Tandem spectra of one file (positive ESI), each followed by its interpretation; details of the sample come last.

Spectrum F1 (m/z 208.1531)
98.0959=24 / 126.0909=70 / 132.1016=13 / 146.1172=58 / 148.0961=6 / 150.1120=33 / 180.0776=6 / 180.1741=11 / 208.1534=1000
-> Ion formula probably C9H22NO4+. Observed at 192 s.
Peaks: 98.0959 C6H12N+ loss of C3H10O4 | 126.0909 C7H12NO+ loss of C2H10O3 | 132.1016 C6H14NO2+ loss of C3H8O2 | 146.1172 C7H16NO2+ loss of C2H6O2 | 148.0961 C6H14NO3+ loss of C3H8O | 150.1120 C6H16NO3+ loss of C3H6O | 208.1534 C9H22NO4+ (precursor)

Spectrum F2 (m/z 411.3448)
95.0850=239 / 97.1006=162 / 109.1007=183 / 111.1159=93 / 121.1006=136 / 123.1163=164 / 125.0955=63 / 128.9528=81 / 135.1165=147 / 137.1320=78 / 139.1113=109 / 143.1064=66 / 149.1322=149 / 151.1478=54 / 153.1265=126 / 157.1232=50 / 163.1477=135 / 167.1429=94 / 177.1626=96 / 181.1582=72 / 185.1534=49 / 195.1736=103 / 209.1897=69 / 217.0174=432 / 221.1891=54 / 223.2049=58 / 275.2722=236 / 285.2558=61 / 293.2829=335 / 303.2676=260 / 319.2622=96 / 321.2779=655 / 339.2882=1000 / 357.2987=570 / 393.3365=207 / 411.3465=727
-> Ion formula probably C25H47O4+. Observed at 2631 s.
Peaks: 95.0850 C7H11+ | 97.1006 C7H13+ | 109.1007 C8H13+ | 111.1159 C8H15+ | 121.1006 C9H13+ | 123.1163 C9H15+ | 125.0955 C8H13O+ | 135.1165 C10H15+ | 137.1320 C10H17+ | 139.1113 C9H15O+ | 143.1064 C8H15O2+ | 149.1322 C11H17+ | 151.1478 C11H19+ | 153.1265 C10H17O+ | 163.1477 C12H19+ | 167.1429 C11H19O+ | 177.1626 C13H21+ | 181.1582 C12H21O+ | 185.1534 C11H21O2+ | 195.1736 C13H23O+ | 209.1897 C14H25O+ | 221.1891 C15H25O+ loss of C10H22O3 | 223.2049 C15H27O+ loss of C10H20O3 | 275.2722 C20H35+ loss of C5H12O4 | 293.2829 C20H37O+ loss of C5H10O3 | 321.2779 C21H37O2+ loss of C4H10O2 | 339.2882 C21H39O3+ loss of C4H8O | 357.2987 C21H41O4+ loss of C4H6 | 393.3365 C25H45O3+ loss of H2O | 411.3465 C25H47O4+ (precursor)

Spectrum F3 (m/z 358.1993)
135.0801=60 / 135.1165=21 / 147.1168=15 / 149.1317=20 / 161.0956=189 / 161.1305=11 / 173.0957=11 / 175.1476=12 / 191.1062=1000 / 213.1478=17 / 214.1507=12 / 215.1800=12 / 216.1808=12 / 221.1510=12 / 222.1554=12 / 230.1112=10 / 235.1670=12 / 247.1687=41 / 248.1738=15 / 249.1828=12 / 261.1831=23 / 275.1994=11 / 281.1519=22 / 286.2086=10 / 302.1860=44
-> Bisphenol A diglycidyl ether, CC(C)(c1ccc(OCC2CO2)cc1)c1ccc(OCC2CO2)cc1 or a close isomer (C21H24O4, [M+NH4]+). Observed at 568 s.
Peaks: 135.0801 C9H11O+ | 161.0956 C11H13O+ loss of C10H15NO3 | 191.1062 C12H15O2+ loss of C9H13NO2 | 247.1687 C16H23O2+ loss of C5H5NO2
Ranked candidates for C21H24O4 [M+NH4]+: Bisphenol A diglycidyl ether, CC(C)(c1ccc(OCC2CO2)cc1)c1ccc(OCC2CO2)cc1 (0.44) | none of these (0.56)

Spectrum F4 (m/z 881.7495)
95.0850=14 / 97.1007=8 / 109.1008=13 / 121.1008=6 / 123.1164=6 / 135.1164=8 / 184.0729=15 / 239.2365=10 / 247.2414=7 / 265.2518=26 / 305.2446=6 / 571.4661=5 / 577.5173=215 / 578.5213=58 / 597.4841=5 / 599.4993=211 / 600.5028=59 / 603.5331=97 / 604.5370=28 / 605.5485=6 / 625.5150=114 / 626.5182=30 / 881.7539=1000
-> Ion C55H102NaO6+, likely [M+Na]+ of C55H102O6; structure open. Observed at 4276 s.
Peaks: 95.0850 C7H11+ | 109.1008 C8H13+ | 239.2365 C16H31O+ | 265.2518 C18H33O+ | 577.5173 C37H69O4+ | 603.5331 C39H71O4+ | 625.5150 C39H70NaO4+ | 881.7539 C55H102NaO6+ (precursor)

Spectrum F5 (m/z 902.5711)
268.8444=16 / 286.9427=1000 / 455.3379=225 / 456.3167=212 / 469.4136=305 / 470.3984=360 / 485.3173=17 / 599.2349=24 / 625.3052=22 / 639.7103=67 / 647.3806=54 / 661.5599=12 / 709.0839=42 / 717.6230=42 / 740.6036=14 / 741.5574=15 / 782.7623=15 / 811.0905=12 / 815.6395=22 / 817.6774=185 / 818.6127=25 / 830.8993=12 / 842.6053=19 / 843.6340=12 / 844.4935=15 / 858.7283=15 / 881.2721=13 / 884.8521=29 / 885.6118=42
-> Composition C47H85NO13P+; not identified further. This ion alone may not settle the call. Observed at 2731 s.
Peaks: 286.9427 C5H4O12P+ | 455.3379 C29H45NO3+• | 456.3167 C21H46NO9+ | 470.3984 C31H52NO2+

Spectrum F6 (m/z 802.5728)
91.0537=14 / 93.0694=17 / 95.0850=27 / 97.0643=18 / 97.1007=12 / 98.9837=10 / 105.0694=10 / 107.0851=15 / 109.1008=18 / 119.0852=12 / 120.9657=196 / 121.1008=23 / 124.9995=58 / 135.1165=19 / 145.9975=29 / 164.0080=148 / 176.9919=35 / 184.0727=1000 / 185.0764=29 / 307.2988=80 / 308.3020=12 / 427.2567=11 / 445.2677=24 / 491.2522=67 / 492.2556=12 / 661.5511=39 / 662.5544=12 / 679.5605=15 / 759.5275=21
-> Level 4: C47H81NO7P+. Observed at 3621 s.
Peaks: 124.9995 C2H6O4P+ | 184.0727 C5H15NO4P+ | 307.2988 C21H39O+

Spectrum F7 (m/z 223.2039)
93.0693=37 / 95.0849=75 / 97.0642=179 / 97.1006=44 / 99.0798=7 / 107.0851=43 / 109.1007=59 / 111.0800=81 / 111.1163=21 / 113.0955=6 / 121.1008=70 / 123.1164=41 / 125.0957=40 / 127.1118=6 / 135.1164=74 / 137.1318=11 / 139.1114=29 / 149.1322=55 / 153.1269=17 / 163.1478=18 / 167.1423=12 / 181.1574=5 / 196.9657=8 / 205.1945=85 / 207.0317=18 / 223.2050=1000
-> Ion C15H27O+, likely [M+H]+ of C15H26O; structure open. Observed at 1483 s.
Peaks: 93.0693 C7H9+ loss of C8H18O | 95.0849 C7H11+ loss of C8H16O | 97.0642 C6H9O+ loss of C9H18 | 97.1006 C7H13+ loss of C8H14O | 99.0798 C6H11O+ loss of C9H16 | 107.0851 C8H11+ loss of C7H16O | 109.1007 C8H13+ loss of C7H14O | 111.0800 C7H11O+ loss of C8H16 | 111.1163 C8H15+ loss of C7H12O | 121.1008 C9H13+ loss of C6H14O | 123.1164 C9H15+ loss of C6H12O | 125.0957 C8H13O+ loss of C7H14 | 135.1164 C10H15+ loss of C5H12O | 137.1318 C10H17+ loss of C5H10O | 139.1114 C9H15O+ loss of C6H12 | 149.1322 C11H17+ loss of C4H10O | 153.1269 C10H17O+ loss of C5H10 | 163.1478 C12H19+ loss of C3H8O | 167.1423 C11H19O+ loss of C4H8 | 205.1945 C15H25+ loss of H2O | 223.2050 C15H27O+ (precursor)

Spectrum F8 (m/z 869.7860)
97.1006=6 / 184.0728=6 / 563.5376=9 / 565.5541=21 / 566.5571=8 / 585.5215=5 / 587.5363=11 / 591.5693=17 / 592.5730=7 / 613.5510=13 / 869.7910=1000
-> Ion C55H106NaO5+, likely [M+Na]+ of C55H106O5; structure open. Likely class: Glycerolipids. Observed at 4383 s.
Peaks: 97.1006 C7H13+ | 184.0728 C9H12O4+• | 565.5541 C37H73O3+ | 585.5215 C37H70NaO3+ | 613.5510 C39H74NaO3+ | 869.7910 C55H106NaO5+ (precursor)

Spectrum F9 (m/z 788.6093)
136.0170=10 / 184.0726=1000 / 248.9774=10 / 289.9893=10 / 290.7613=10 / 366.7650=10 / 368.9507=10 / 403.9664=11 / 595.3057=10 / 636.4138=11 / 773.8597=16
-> phosphatidylcholine; PC 36:1; C44H86NO8P; [M+H]+. Observed at 3735 s.
Peaks: 184.0726 C5H15NO4P+

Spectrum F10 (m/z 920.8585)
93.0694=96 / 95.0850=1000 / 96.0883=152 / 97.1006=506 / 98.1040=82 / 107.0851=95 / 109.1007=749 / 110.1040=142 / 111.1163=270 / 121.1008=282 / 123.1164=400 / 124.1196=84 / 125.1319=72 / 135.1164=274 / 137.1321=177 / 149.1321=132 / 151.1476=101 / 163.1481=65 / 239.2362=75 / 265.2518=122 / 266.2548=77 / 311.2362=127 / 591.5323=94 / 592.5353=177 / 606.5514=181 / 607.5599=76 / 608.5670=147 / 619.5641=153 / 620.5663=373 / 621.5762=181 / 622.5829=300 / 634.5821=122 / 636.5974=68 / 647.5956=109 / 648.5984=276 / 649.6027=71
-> Ion formula probably C58H114NO6+. Observed at 4377 s.
Peaks: 93.0694 C7H9+ | 95.0850 C7H11+ | 97.1006 C7H13+ | 107.0851 C8H11+ | 109.1007 C8H13+ | 111.1163 C8H15+ | 121.1008 C9H13+ | 123.1164 C9H15+ | 125.1319 C9H17+ | 135.1164 C10H15+ | 137.1321 C10H17+ | 149.1321 C11H17+ | 151.1476 C11H19+ | 163.1481 C12H19+ | 239.2362 C16H31O+ | 265.2518 C18H33O+ | 311.2362 C22H31O+ | 591.5323 C38H71O4+ | 619.5641 C40H75O4+ | 647.5956 C42H79O4+

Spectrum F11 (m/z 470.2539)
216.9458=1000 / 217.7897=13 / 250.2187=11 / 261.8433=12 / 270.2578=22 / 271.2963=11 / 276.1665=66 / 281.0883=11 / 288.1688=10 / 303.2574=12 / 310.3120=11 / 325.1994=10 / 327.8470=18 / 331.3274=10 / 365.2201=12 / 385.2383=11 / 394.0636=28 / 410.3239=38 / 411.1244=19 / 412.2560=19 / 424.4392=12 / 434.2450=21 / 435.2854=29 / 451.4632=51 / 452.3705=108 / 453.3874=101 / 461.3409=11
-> Not annotated. Observed at 1212 s.

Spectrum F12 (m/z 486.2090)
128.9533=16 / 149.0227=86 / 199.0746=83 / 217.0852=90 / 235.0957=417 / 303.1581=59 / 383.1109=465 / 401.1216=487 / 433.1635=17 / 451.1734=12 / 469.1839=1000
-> Ion C26H32NO8+, likely [M+NH4]+ of C26H28O8; structure open. Observed at 825 s.
Peaks: 149.0227 C8H5O3+ | 199.0746 C13H11O2+ | 217.0852 C13H13O3+ | 235.0957 C13H15O4+ | 303.1581 C18H23O4+ loss of C8H9NO4 | 383.1109 C21H19O7+ loss of C5H13NO | 401.1216 C21H21O8+ loss of C5H11N | 469.1839 C26H29O8+ loss of NH3
Ranked candidates for C26H28O8 [M+NH4]+: CC1(C)COC(=O)c2cccc(c2)C(=O)OCC(C)(C)COC(=O)c2cccc(c2)C(=O)OC1 (0.17) | CC1(C)COC(=O)c2ccc(cc2)C(=O)OCC(C)(C)COC(=O)c2ccc(cc2)C(=O)OC1 (0.16) | O=C1OCCCCCOC(=O)c2ccc(cc2)C(=O)OCCCCCOC(=O)c2ccc1cc2 (0.15) | CC1(C)COC(=O)c2ccccc2C(=O)OCC(C)(C)COC(=O)c2ccccc2C(=O)OC1 (0.04) | none of these (0.48)

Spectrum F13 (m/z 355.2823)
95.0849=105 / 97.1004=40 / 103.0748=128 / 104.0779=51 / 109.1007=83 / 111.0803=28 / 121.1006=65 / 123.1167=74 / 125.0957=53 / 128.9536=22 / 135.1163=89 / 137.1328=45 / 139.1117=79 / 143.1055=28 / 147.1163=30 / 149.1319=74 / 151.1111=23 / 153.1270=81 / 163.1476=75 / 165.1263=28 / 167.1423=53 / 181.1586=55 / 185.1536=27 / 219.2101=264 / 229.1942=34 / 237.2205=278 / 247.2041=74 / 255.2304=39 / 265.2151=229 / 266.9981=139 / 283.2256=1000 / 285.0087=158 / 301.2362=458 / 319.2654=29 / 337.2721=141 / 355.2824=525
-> Composition C21H39O4+; not identified further. Observed at 1713 s.
Peaks: 95.0849 C7H11+ | 97.1004 C7H13+ | 103.0748 C5H11O2+ | 109.1007 C8H13+ | 121.1006 C9H13+ | 123.1167 C9H15+ | 125.0957 C8H13O+ | 135.1163 C10H15+ | 137.1328 C10H17+ | 139.1117 C9H15O+ | 149.1319 C11H17+ | 153.1270 C10H17O+ | 163.1476 C12H19+ loss of C9H20O4 | 167.1423 C11H19O+ loss of C10H20O3 | 181.1586 C12H21O+ loss of C9H18O3 | 219.2101 C16H27+ loss of C5H12O4 | 237.2205 C16H29O+ loss of C5H10O3 | 265.2151 C17H29O2+ loss of C4H10O2 | 283.2256 C17H31O3+ loss of C4H8O | 301.2362 C17H33O4+ loss of C4H6 | 337.2721 C21H37O3+ loss of H2O | 355.2824 C21H39O4+ (precursor)
Ranked candidates for C21H38O4 [M+H]+: 1,6-dioxacyclotricosane-7,23-dione, O=C1CCCCCCCCCCCCCCCC(=O)OCCCCO1 (0.25) | none of these (0.75)

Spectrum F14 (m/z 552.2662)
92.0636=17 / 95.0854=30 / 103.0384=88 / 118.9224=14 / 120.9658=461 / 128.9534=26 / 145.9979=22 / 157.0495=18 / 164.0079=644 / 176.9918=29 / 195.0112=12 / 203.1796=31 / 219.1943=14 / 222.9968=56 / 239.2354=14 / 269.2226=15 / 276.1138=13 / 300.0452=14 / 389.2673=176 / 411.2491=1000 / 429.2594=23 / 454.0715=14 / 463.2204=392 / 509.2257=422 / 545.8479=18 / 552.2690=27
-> Ion C26H44NNaO8P+, likely [M+Na]+ of C26H44NO8P; structure open. Observed at 1044 s.
Peaks: 103.0384 C4H7O3+ | 164.0079 C2H8NNaO4P+ | 222.9968 C4H9NaO7P+ | 389.2673 C24H37O4+ loss of C2H7NNaO4P | 411.2491 C24H36NaO4+ loss of C2H8NO4P | 463.2204 C23H37NaO6P+ loss of C3H7NO2 | 509.2257 C24H39NaO8P+ loss of C2H5N | 552.2690 C26H44NNaO8P+ (precursor)
Ranked candidates for C26H44NO8P [M+Na]+: CCCCCC=CCC=CCC=CCC=CCCCC(=O)OC(COC=O)COP(=O)(O)OCCN (in silico) (0.14) | CCCCCC=CCC=CCC=CCC=CCCCC(=O)OCC(COP(=O)(O)OCCN)OC=O (in silico) (0.06) | none of these (0.80)

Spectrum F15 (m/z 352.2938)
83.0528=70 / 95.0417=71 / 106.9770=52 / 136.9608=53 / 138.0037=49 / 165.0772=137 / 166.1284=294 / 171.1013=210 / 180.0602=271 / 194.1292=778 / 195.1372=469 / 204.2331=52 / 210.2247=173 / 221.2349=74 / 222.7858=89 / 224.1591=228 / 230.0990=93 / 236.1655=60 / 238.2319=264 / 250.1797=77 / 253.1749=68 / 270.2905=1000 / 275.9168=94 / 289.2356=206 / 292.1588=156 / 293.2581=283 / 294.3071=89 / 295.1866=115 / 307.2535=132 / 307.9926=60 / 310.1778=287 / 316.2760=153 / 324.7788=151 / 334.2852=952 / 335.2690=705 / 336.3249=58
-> Composition C20H38N3O2+; not identified further. Observed at 594 s.
Peaks: 165.0772 C9H11NO2+• | 195.1372 C12H19O2+ loss of C8H19N3 | 250.1797 C15H24NO2+ loss of C5H14N2 | 270.2905 C16H36N3+ loss of C4H2O2 | 293.2581 C18H33N2O+ loss of C2H5NO | 334.2852 C20H36N3O+ loss of H2O | 335.2690 C20H35N2O2+ loss of NH3

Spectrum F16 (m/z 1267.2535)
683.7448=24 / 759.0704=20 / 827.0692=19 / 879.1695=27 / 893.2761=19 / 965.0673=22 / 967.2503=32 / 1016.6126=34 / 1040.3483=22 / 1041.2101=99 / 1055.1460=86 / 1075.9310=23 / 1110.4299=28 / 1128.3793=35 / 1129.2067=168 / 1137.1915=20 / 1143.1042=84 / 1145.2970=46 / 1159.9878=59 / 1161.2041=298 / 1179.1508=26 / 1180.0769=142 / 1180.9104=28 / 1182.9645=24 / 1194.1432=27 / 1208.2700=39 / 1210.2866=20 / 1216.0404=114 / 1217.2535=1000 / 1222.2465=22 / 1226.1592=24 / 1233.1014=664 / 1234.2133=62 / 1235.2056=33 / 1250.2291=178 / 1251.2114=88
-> Not annotated. Observed at 3917 s.

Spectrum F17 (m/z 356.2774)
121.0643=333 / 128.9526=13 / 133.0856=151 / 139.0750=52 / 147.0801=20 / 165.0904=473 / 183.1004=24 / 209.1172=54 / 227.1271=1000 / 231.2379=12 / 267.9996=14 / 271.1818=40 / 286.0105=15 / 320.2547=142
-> Composition C20H38NO4+; not identified further. Observed at 895 s.
Peaks: 121.0643 C8H9O+ | 139.0750 C8H11O2+ | 165.0904 C10H13O2+ loss of C10H25NO2 | 227.1271 C12H19O4+ loss of C8H19N

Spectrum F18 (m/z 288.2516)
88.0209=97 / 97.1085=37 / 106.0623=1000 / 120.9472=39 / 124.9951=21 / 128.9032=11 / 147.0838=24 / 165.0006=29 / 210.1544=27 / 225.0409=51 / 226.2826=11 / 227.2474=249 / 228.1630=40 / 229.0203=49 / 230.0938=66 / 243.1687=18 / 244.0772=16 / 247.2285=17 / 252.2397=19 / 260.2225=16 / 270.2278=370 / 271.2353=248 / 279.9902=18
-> Composition C16H34NO3+; not identified further. Observed at 155 s.

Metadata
Organism or sample type: Homo sapiens
Acquired on: LTQ Orbitrap Velos
Time: 7 hours
Method: lipidomics, positive mode
Treatment: MERS-CoV delta4b mutant infection
Material: Calu-3 2B4 cells
Data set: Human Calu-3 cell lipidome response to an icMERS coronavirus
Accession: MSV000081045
